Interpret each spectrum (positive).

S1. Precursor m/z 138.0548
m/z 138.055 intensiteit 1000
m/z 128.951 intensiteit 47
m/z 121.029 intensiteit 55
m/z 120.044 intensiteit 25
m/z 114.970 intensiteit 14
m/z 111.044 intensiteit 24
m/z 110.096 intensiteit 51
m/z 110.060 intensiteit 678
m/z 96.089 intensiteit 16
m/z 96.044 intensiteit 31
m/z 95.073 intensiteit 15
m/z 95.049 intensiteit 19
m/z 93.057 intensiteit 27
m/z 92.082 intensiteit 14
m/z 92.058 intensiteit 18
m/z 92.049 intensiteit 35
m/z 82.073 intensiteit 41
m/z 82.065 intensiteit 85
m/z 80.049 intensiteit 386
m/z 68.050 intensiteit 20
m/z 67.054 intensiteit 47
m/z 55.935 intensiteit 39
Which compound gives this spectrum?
Composition C7H8NO2+; not identified further. Retention 7.9 min.
Assigned peaks: 67.054 C5H7+ loss of C2HNO2 | 80.049 C5H6N+ loss of C2H2O2 | 82.065 C5H8N+ loss of C2O2 | 92.049 C6H6N+ loss of CH2O2 | 96.044 C5H6NO+ loss of C2H2O | 110.060 C6H8NO+ loss of CO | 121.029 C7H5O2+ loss of NH3 | 138.055 C7H8NO2+ (precursor)

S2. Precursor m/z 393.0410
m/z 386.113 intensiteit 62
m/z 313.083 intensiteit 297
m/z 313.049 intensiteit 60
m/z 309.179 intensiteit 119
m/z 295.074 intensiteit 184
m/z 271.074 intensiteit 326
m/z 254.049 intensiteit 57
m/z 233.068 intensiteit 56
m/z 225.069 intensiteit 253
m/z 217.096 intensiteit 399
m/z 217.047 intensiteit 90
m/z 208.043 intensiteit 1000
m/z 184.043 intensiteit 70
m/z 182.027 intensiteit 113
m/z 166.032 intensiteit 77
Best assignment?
Unassigned. Retention 8.1 min.

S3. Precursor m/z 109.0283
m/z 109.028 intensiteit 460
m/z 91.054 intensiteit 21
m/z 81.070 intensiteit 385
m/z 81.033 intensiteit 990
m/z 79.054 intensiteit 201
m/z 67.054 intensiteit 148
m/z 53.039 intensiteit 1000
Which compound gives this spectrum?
Composition C6H5O2+; not identified further. Retention 7.9 min.
Assigned peaks: 53.039 C4H5+ loss of C2O2 | 81.033 C5H5O+ loss of CO | 109.028 C6H5O2+ (precursor)
Possible structures (probability): 5-Hydroxymethyl-2-furancarboxaldehyde, O=Cc1ccc(CO)o1 as [M+H-H2O]+ (0.11) | 1,4-benzoquinone, O=C1C=CC(=O)C=C1 as [M+H]+ (0.04) | none of these (0.85)

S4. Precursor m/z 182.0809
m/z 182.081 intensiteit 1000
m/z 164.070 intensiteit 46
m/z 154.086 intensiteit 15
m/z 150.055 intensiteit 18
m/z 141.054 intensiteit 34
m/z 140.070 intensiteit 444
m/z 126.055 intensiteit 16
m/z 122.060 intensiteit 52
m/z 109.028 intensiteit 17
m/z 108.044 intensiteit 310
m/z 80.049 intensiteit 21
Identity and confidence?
Composition C9H12NO3+; not identified further. Retention 8.0 min.
Assigned peaks: 80.049 C5H6N+ loss of C4H6O3 | 108.044 C6H6NO+ loss of C3H6O2 | 122.060 C7H8NO+ loss of C2H4O2 | 140.070 C7H10NO2+ loss of C2H2O | 141.054 C7H9O3+ loss of C2H3N | 150.055 C8H8NO2+ loss of CH4O | 164.070 C9H10NO2+ loss of H2O | 182.081 C9H12NO3+ (precursor)

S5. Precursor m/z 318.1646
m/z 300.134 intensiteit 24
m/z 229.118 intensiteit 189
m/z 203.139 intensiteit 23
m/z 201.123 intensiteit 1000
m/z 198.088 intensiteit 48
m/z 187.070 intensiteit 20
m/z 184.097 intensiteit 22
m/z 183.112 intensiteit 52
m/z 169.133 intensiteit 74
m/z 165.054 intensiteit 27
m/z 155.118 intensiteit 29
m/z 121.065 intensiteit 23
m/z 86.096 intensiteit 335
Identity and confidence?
Likely formula C13H23N3O6 ([M+H]+, ion C13H24N3O6+). Likely class: Polypeptides. Retention 8.0 min.
Assigned peaks: 86.096 C5H12N+ | 169.133 C9H17N2O+ loss of C4H7NO5 | 183.112 C9H15N2O2+ loss of C4H9NO4 | 198.088 C8H12N3O3+ loss of C5H12O3 | 201.123 C9H17N2O3+ loss of C4H7NO3 | 229.118 C10H17N2O4+ loss of C3H7NO2
Possible structures for C13H23N3O6 [M+H]+ (probability): Asp-Ile-Ala, CCC(C)C(NC(=O)C(N)CC(=O)O)C(=O)NC(C)C(=O)O (0.12) | Asp-Leu-Ala, CC(C)CC(NC(=O)C(N)CC(=O)O)C(=O)NC(C)C(=O)O (0.11) | none of these (0.77)

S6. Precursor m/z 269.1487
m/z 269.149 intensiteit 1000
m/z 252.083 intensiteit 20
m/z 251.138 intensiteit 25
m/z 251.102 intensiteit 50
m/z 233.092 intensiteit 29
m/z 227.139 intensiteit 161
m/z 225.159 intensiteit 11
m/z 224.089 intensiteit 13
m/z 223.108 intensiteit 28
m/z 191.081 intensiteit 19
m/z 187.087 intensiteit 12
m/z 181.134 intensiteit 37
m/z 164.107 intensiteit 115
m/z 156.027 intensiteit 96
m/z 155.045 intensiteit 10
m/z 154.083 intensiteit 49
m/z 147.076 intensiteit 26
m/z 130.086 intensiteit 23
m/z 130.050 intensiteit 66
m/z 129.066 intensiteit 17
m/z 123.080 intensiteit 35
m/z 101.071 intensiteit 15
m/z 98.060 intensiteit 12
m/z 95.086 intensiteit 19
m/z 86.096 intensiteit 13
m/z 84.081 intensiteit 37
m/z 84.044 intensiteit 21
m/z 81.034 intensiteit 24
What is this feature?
Likely formula C13H20N2O4 ([M+H]+, ion C13H21N2O4+). Likely class: Carboxylic acids and derivatives. Retention 8.0 min.
Assigned peaks: 81.034 C5H5O+ loss of C8H16N2O3 | 84.044 C4H6NO+ loss of C9H15NO3 | 84.081 C5H10N+ loss of C8H11NO4 | 86.096 C5H12N+ loss of C8H9NO4 | 95.086 C7H11+ loss of C6H10N2O4 | 98.060 C5H8NO+ loss of C8H13NO3 | 101.071 C4H9N2O+ loss of C9H12O3 | 123.080 C8H11O+ loss of C5H10N2O3 | 129.066 C5H9N2O2+ loss of C8H12O2 | 130.050 C5H8NO3+ loss of C8H13NO | 130.086 C6H12NO2+ loss of C7H9NO2 | 147.076 C5H11N2O3+ loss of C8H10O | 155.045 C6H7N2O3+ loss of C7H14O | 164.107 C10H14NO+ loss of C3H7NO3 | 181.134 C10H17N2O+ loss of C3H4O3 | 187.087 C11H11N2O+ loss of C2H10O3 | 191.081 C10H11N2O2+ loss of C3H10O2 | 223.108 C11H15N2O3+ loss of C2H6O | 225.159 C12H21N2O2+ loss of CO2 | 227.139 C11H19N2O3+ loss of C2H2O | 251.138 C13H19N2O3+ loss of H2O | 269.149 C13H21N2O4+ (precursor)
Possible structures for C13H20N2O4 [M+H]+ (probability): CC(=O)NC(CCCCNCc1ccco1)C(=O)O (0.13) | none of these (0.87)

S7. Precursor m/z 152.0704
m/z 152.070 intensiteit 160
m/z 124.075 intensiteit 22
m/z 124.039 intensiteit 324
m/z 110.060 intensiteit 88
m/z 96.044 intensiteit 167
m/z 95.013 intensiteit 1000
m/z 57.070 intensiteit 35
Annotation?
Composition C8H10NO2+; not identified further. Retention 7.9 min.
Assigned peaks: 95.013 C5H3O2+ loss of C3H7N | 96.044 C5H6NO+ loss of C3H4O | 110.060 C6H8NO+ loss of C2H2O | 124.039 C6H6NO2+ loss of C2H4 | 152.070 C8H10NO2+ (precursor)

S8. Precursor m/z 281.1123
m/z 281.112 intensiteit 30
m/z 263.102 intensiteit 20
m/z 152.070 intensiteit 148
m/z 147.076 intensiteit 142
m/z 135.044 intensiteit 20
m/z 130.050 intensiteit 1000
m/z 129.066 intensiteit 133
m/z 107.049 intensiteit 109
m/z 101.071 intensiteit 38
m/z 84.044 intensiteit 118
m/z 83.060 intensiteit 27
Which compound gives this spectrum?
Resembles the [M+H]+ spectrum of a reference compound (NC(=O)CCC(NC(=O)CCc1ccccc1)C(=O)O, m/z 279.1339); the precursor differs by +O -CH2. Ion C13H17N2O5+, neutral C13H16N2O5. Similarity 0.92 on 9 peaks. Retention 8.1 min.
Assigned peaks: 83.060 C4H7N2+ loss of C9H10O5 | 84.044 C4H6NO+ loss of C9H11NO4 | 101.071 C4H9N2O+ loss of C9H8O4 | 107.049 C7H7O+ loss of C6H10N2O4 | 129.066 C5H9N2O2+ loss of C8H8O3 | 130.050 C5H8NO3+ loss of C8H9NO2 | 135.044 C8H7O2+ loss of C5H10N2O3 | 147.076 C5H11N2O3+ loss of C8H6O2 | 152.070 C8H10NO2+ loss of C5H7NO3 | 263.102 C13H15N2O4+ loss of H2O | 281.112 C13H17N2O5+ (precursor)

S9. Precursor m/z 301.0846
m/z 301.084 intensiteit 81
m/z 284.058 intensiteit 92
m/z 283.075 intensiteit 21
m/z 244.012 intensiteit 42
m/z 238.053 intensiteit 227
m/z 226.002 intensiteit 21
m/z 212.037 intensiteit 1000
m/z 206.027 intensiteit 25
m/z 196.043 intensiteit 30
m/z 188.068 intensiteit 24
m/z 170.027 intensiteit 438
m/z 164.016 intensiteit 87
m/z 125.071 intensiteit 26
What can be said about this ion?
Likely formula C12H16N2O5S ([M+H]+, ion C12H17N2O5S+). Likely class: Carboxylic acids and derivatives. Retention 7.8 min.
Assigned peaks: 164.016 C8H6NOS+ loss of C4H11NO4 | 170.027 C7H8NO2S+ loss of C5H9NO3 | 212.037 C9H10NO3S+ loss of C3H7NO2 | 238.053 C11H12NO3S+ loss of CH5NO2 | 284.058 C12H14NO5S+ loss of NH3 | 301.084 C12H17N2O5S+ (precursor)

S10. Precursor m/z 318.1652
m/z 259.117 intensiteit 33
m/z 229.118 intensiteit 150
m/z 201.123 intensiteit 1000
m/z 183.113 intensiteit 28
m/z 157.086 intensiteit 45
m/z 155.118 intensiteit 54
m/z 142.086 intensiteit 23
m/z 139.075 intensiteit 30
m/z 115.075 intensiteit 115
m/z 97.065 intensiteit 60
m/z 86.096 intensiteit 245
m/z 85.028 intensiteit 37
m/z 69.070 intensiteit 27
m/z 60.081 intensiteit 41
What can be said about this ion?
Likely formula C13H23N3O6 ([M+H]+, ion C13H24N3O6+). Retention 7.9 min.
Assigned peaks: 60.081 C3H10N+ | 86.096 C5H12N+ | 97.065 C6H9O+ | 115.075 C6H11O2+ | 155.118 C8H15N2O+ loss of C5H9NO5 | 157.086 C8H13O3+ loss of C5H11N3O3 | 201.123 C9H17N2O3+ loss of C4H7NO3 | 229.118 C10H17N2O4+ loss of C3H7NO2

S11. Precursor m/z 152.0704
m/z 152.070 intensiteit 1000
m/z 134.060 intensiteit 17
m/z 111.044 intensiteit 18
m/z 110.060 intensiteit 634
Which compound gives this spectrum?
Composition C8H10NO2+; not identified further. Retention 8.1 min.
Assigned peaks: 110.060 C6H8NO+ loss of C2H2O | 152.070 C8H10NO2+ (precursor)

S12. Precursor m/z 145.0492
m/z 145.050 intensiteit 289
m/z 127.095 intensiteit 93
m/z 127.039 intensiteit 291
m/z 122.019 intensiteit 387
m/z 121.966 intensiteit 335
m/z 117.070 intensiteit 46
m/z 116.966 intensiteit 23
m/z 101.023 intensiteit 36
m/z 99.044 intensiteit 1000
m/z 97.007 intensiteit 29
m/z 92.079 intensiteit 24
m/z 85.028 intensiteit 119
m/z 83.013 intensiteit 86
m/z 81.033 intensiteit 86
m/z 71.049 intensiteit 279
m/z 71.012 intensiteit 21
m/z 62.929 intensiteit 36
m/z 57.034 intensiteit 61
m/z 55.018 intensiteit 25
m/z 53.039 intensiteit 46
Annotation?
Composition C6H9O4+; not identified further. Retention 7.9 min.
Assigned peaks: 53.039 C4H5+ loss of C2H4O4 | 57.034 C3H5O+ loss of C3H4O3 | 71.049 C4H7O+ loss of C2H2O3 | 81.033 C5H5O+ loss of CH2O2 + H2O | 83.013 C4H3O2+ loss of C2H6O2 | 85.028 C4H5O2+ loss of C2H4O2 | 99.044 C5H7O2+ loss of CH2O2 | 127.039 C6H7O3+ loss of H2O | 145.050 C6H9O4+ (precursor)

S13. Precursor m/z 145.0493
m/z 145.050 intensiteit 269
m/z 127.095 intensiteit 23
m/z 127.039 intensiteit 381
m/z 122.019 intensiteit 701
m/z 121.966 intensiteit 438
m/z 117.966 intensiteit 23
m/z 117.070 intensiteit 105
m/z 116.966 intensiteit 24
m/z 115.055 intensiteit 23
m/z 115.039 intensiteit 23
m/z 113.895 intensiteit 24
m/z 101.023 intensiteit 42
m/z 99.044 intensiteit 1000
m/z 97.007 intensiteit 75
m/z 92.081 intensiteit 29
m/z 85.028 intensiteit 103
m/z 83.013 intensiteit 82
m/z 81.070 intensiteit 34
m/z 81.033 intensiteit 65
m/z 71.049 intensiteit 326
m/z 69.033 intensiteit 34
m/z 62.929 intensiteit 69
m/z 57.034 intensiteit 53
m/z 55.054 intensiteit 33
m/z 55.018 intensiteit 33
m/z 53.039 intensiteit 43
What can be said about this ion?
Composition C6H9O4+; not identified further. Retention 8.0 min.
Assigned peaks: 53.039 C4H5+ loss of C2H4O4 | 57.034 C3H5O+ loss of C3H4O3 | 71.049 C4H7O+ loss of C2H2O3 | 81.033 C5H5O+ loss of CH2O2 + H2O | 83.013 C4H3O2+ loss of C2H6O2 | 85.028 C4H5O2+ loss of C2H4O2 | 99.044 C5H7O2+ loss of CH2O2 | 101.023 C4H5O3+ loss of C2H4O | 127.039 C6H7O3+ loss of H2O | 145.050 C6H9O4+ (precursor)

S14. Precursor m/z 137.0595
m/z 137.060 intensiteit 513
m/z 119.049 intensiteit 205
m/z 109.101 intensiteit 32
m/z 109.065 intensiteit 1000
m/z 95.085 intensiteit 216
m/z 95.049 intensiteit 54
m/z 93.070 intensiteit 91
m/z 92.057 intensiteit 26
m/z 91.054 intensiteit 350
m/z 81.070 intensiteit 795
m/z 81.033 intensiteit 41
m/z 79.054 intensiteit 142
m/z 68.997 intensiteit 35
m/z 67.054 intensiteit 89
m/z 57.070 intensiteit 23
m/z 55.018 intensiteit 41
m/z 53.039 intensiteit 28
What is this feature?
Composition C8H9O2+; not identified further. Retention 7.9 min.
Assigned peaks: 55.018 C3H3O+ loss of C5H6O | 67.054 C5H7+ loss of C3H2O2 | 79.054 C6H7+ loss of C2H2O2 | 81.033 C5H5O+ loss of C3H4O | 81.070 C6H9+ loss of C2O2 | 91.054 C7H7+ loss of CH2O2 | 93.070 C7H9+ loss of CO2 | 95.049 C6H7O+ loss of C2H2O | 109.065 C7H9O+ loss of CO | 119.049 C8H7O+ loss of H2O | 137.060 C8H9O2+ (precursor)

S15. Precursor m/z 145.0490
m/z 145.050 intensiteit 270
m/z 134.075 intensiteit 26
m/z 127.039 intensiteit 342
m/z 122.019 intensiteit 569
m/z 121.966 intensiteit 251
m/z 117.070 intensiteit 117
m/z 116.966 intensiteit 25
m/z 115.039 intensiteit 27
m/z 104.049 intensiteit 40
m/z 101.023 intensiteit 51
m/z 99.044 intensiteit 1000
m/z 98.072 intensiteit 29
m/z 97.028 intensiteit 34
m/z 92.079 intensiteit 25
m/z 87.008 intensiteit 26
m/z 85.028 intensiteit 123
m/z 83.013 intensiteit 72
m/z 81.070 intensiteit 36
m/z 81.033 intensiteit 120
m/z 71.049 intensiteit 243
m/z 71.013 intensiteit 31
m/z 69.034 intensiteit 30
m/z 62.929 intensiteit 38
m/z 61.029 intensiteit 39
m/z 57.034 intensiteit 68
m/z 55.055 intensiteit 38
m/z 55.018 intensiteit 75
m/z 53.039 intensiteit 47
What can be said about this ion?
Composition C6H9O4+; not identified further. Retention 8.2 min.
Assigned peaks: 53.039 C4H5+ loss of C2H4O4 | 55.018 C3H3O+ loss of C3H6O3 | 57.034 C3H5O+ loss of C3H4O3 | 71.049 C4H7O+ loss of C2H2O3 | 81.033 C5H5O+ loss of CH2O2 + H2O | 83.013 C4H3O2+ loss of C2H6O2 | 85.028 C4H5O2+ loss of C2H4O2 | 99.044 C5H7O2+ loss of CH2O2 | 101.023 C4H5O3+ loss of C2H4O | 127.039 C6H7O3+ loss of H2O | 145.050 C6H9O4+ (precursor)

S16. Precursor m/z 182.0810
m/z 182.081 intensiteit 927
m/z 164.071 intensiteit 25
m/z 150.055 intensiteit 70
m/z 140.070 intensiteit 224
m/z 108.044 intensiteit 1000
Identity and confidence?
Composition C9H12NO3+; not identified further. Retention 7.9 min.
Assigned peaks: 108.044 C6H6NO+ loss of C3H6O2 | 140.070 C7H10NO2+ loss of C2H2O | 150.055 C8H8NO2+ loss of CH4O | 182.081 C9H12NO3+ (precursor)

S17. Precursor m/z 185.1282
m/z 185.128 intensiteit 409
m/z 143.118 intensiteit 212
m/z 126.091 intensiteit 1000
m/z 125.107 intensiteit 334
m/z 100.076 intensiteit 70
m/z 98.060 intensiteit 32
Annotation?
Composition C9H17N2O2+; not identified further. Retention 8.1 min.
Assigned peaks: 100.076 C5H10NO+ loss of C4H7NO | 125.107 C7H13N2+ loss of C2H4O2 | 126.091 C7H12NO+ loss of C2H5NO | 143.118 C7H15N2O+ loss of C2H2O | 185.128 C9H17N2O2+ (precursor)

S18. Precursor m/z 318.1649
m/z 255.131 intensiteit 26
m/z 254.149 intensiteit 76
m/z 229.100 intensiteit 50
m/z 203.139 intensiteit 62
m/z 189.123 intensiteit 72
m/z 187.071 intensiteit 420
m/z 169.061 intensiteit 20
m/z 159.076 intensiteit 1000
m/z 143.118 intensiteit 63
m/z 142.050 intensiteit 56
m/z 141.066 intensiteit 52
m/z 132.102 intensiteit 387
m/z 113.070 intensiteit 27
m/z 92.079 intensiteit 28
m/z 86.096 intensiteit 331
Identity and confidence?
Likely formula C13H23N3O6 ([M+H]+, ion C13H24N3O6+). Likely class: Polypeptides. Retention 8.1 min.
Assigned peaks: 86.096 C5H12N+ | 132.102 C6H14NO2+ loss of C7H10N2O4 | 141.066 C6H9N2O2+ loss of C7H15NO4 | 142.050 C6H8NO3+ loss of C7H16N2O3 | 143.118 C7H15N2O+ loss of C6H9NO5 | 159.076 C6H11N2O3+ loss of C7H13NO3 | 187.071 C7H11N2O4+ loss of C6H13NO2 | 189.123 C8H17N2O3+ loss of C5H7NO3 | 203.139 C9H19N2O3+ loss of C4H5NO3 | 254.149 C12H20N3O3+ loss of CH2O2 + H2O
Possible structures for C13H23N3O6 [M+H]+ (probability): Asp-Ala-Leu, CC(C)CC(NC(=O)C(C)NC(=O)C(N)CC(=O)O)C(=O)O (0.18) | Asp-Ala-Ile, CCC(C)C(NC(=O)C(C)NC(=O)C(N)CC(=O)O)C(=O)O (0.11) | none of these (0.71)

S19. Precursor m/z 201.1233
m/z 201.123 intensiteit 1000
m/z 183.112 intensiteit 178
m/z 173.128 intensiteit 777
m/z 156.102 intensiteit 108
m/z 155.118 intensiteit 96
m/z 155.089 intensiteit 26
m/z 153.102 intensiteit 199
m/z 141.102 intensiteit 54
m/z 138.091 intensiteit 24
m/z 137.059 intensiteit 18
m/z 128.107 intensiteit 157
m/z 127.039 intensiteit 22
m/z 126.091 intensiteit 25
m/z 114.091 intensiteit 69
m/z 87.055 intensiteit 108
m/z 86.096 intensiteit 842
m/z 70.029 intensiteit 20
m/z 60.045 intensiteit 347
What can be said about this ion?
Composition C9H17N2O3+; not identified further. Likely class: Carboxylic acids and derivatives. Retention 7.9 min.
Assigned peaks: 60.045 C2H6NO+ loss of C7H11NO2 | 86.096 C5H12N+ loss of C4H5NO3 | 87.055 C3H7N2O+ loss of C6H10O2 | 114.091 C6H12NO+ loss of C3H5NO2 | 128.107 C7H14NO+ loss of C2H3NO2 | 141.102 C7H13N2O+ loss of C2H4O2 | 153.102 C8H13N2O+ loss of CH4O2 | 155.118 C8H15N2O+ loss of CH2O2 | 156.102 C8H14NO2+ loss of CH3NO | 173.128 C8H17N2O2+ loss of CO | 183.112 C9H15N2O2+ loss of H2O | 201.123 C9H17N2O3+ (precursor)

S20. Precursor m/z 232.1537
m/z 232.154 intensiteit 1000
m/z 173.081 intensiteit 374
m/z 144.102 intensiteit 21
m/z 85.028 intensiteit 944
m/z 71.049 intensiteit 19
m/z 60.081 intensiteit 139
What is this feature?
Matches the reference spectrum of CAR 4:0: C11H22NO4, ion [M]+. Branching and the place of the chain on the backbone are not determined. (acylcarnitine). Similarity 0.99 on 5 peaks. Retention 8.0 min.
Assigned peaks: 60.081 C3H10N+ loss of C8H12O4 | 71.049 C4H7O+ loss of C7H15NO3 | 85.028 C4H5O2+ loss of C7H17NO2 | 144.102 C7H14NO2+ loss of C4H8O2 | 173.081 C8H13O4+ loss of C3H9N | 232.154 C11H22NO4+ (precursor)

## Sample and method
Organism or sample type: Homo sapiens
Method: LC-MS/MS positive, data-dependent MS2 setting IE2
Material: urine
Treatment: nonsmokers
Project: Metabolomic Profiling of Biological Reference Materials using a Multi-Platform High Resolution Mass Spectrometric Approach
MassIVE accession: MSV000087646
